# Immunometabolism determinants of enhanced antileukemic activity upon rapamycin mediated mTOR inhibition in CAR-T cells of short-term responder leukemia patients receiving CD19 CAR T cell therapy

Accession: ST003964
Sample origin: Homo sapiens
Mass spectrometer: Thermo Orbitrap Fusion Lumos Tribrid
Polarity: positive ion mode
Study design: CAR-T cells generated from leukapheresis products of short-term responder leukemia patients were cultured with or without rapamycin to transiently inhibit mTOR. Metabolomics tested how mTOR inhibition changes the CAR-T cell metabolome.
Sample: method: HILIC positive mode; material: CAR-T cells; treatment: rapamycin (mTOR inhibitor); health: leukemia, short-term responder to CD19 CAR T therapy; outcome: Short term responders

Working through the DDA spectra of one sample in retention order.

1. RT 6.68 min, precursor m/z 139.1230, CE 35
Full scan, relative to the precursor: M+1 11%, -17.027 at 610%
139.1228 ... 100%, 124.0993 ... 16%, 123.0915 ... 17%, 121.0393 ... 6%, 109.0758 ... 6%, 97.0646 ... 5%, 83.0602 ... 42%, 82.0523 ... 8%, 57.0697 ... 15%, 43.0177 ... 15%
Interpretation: The ion is C8H15N2+.
Ranked candidates: 5-tert-butyl-2-methyl-1H-imidazole, Cc1ncc(C(C)(C)C)[nH]1 as [M+H]+ 0.05 | C4mim, CCCCn1cc[n+](C)c1 as [M]+ 0.04 | 2-tert-butyl-1,4-dihydropyrazine, CC(C)(C)C1=CNC=CN1 as [M+H]+ 0.03 | not listed 0.88
Assigned peaks: m/z 57.0697 C4H9+ | m/z 83.0602 C4H7N2+ | m/z 109.0758 C6H9N2+ | m/z 123.0915 C7H11N2+ | m/z 139.1228 precursor

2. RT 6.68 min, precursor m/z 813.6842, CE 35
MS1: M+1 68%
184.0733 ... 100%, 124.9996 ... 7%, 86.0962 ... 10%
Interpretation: Fragments are those of a sphingomyelin. Mass fits SM 42:2;O2, C47H93N2O6P, as [M+H]+.
Assigned peaks: m/z 86.0962 C5H12N+ | m/z 124.9996 C2H6O4P+ | m/z 184.0733 C5H15NO4P+

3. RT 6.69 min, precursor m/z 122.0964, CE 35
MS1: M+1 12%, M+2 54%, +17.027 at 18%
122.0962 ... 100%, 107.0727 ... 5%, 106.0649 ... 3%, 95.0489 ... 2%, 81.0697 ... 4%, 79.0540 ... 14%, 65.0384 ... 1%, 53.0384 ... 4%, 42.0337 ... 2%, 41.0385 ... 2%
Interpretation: The ion is C8H12N+. Likely class: Pyridines and derivatives.
Assigned peaks: m/z 41.0385 C3H5+ | m/z 42.0337 C2H4N+ | m/z 53.0384 C4H5+ | m/z 65.0384 C5H5+ | m/z 79.0540 C6H7+ | m/z 81.0697 C6H9+ | m/z 106.0649 C7H8N+ | m/z 107.0727 C7H9N+• | m/z 122.0962 precursor

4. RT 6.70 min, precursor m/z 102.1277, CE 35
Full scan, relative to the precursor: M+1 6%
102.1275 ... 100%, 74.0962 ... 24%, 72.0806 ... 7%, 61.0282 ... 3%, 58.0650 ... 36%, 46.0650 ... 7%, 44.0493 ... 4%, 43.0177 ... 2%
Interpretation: The ion is C6H16N+. Likely class: Organonitrogen compounds.
Assigned peaks: m/z 44.0493 C2H6N+ | m/z 46.0650 C2H8N+ | m/z 58.0650 C3H8N+ | m/z 72.0806 C4H10N+ | m/z 74.0962 C4H12N+ | m/z 102.1275 precursor

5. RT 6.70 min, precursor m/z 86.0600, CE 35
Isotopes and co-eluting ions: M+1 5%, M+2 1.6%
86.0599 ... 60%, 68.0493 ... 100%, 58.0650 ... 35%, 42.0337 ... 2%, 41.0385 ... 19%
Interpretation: The ion is C4H8NO+.
Assigned peaks: m/z 41.0385 C3H5+ | m/z 58.0650 C3H8N+ | m/z 68.0493 C4H6N+ | m/z 86.0599 precursor

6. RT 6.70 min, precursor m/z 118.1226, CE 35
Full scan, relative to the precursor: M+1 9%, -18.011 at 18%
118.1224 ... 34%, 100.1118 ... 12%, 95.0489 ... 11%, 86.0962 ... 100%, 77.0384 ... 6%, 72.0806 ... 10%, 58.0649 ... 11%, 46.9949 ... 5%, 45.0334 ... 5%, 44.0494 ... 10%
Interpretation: The ion is C6H16NO+.
Ranked candidates for C6H15NO [M+H]+: N,N-diethylethanamine oxide, CC[N+]([O-])(CC)CC 0.10 | not listed 0.90
Assigned peaks: m/z 44.0494 C2H6N+ | m/z 45.0334 C2H5O+ | m/z 58.0649 C3H8N+ | m/z 72.0806 C4H10N+ | m/z 86.0962 C5H12N+ | m/z 100.1118 C6H14N+ | m/z 118.1224 precursor

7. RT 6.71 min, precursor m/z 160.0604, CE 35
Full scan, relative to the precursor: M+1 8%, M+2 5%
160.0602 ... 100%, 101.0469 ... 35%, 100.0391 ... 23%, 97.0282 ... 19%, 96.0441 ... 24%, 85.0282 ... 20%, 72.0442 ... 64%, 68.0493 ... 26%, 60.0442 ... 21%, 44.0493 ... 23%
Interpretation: Level 3: related to the [M+H-H2O]+ ion of 2-amino-3,4,5,6-tetrahydroxyhexanal, NC(C=O)C(O)C(O)C(O)CO, with -H2 (-2.0157 Da). 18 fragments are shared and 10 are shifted. Ion formula C6H10NO4+. Treat the relationship as a lead only.
Assigned peaks: m/z 44.0493 C2H6N+ | m/z 60.0442 C2H6NO+ | m/z 68.0493 C4H6N+ | m/z 72.0442 C3H6NO+ | m/z 85.0282 C4H5O2+ | m/z 96.0441 C5H6NO+ | m/z 97.0282 C5H5O2+ | m/z 100.0391 C4H6NO2+ | m/z 160.0602 precursor

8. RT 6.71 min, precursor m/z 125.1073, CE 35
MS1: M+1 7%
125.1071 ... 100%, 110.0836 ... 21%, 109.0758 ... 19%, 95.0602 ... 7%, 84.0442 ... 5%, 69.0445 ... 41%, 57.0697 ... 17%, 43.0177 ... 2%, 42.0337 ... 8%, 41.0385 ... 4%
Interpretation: The ion is C7H13N2+.
Assigned peaks: m/z 41.0385 C3H5+ | m/z 42.0337 C2H4N+ | m/z 57.0697 C4H9+ | m/z 69.0445 C3H5N2+ | m/z 95.0602 C5H7N2+ | m/z 109.0758 C6H9N2+ | m/z 125.1071 precursor

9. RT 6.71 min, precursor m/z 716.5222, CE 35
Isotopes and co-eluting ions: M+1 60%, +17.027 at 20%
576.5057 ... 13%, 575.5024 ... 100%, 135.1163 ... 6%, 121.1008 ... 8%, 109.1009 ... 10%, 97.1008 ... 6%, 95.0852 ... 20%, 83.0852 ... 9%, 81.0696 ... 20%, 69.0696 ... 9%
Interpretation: Level 3: PE 34:2 | C39H74NO8P | [M+H]+.
Assigned peaks: m/z 69.0696 C5H9+ | m/z 81.0696 C6H9+ | m/z 83.0852 C6H11+ | m/z 95.0852 C7H11+ | m/z 97.1008 C7H13+ | m/z 109.1009 C8H13+ | m/z 121.1008 C9H13+ | m/z 135.1163 C10H15+ | m/z 575.5024 C37H67O4+

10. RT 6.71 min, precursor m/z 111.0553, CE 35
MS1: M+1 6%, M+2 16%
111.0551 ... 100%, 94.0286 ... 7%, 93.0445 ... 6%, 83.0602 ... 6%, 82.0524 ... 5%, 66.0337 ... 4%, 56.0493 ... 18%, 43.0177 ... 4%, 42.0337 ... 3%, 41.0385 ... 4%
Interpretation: The ion is C5H7N2O+. May be an in-source fragment.
Assigned peaks: m/z 41.0385 C3H5+ | m/z 42.0337 C2H4N+ | m/z 43.0177 C2H3O+ | m/z 56.0493 C3H6N+ | m/z 66.0337 C4H4N+ | m/z 83.0602 C4H7N2+ | m/z 93.0445 C5H5N2+ | m/z 94.0286 C5H4NO+ | m/z 111.0551 precursor

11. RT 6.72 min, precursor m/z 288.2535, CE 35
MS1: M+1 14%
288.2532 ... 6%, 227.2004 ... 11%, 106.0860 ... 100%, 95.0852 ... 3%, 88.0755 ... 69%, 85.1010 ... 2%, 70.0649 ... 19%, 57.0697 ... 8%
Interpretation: C16H33NO3, seen as [M+H]+. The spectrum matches Lauryl diethanolamide, CCCCCCCCCCCC(=O)N(CCO)CCO (MSI level 2). Chain isomers are possible.
Assigned peaks: m/z 57.0697 C4H9+ | m/z 70.0649 C4H8N+ | m/z 85.1010 C6H13+ | m/z 88.0755 C4H10NO+ | m/z 95.0852 C7H11+ | m/z 106.0860 C4H12NO2+ | m/z 227.2004 C14H27O2+ | m/z 288.2532 precursor

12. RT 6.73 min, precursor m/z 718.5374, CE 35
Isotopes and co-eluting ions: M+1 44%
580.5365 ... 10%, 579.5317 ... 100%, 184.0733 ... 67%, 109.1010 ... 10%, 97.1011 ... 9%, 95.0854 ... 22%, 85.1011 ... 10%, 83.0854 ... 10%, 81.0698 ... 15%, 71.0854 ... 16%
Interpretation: Lipid: PC 31:1 (C39H76NO8P, [M+H]+).
Assigned peaks: m/z 71.0854 C5H11+ | m/z 81.0698 C6H9+ | m/z 83.0854 C6H11+ | m/z 85.1011 C6H13+ | m/z 95.0854 C7H11+ | m/z 97.1011 C7H13+ | m/z 109.1010 C8H13+ | m/z 184.0733 C5H15NO4P+ | m/z 579.5317 C37H71O4+
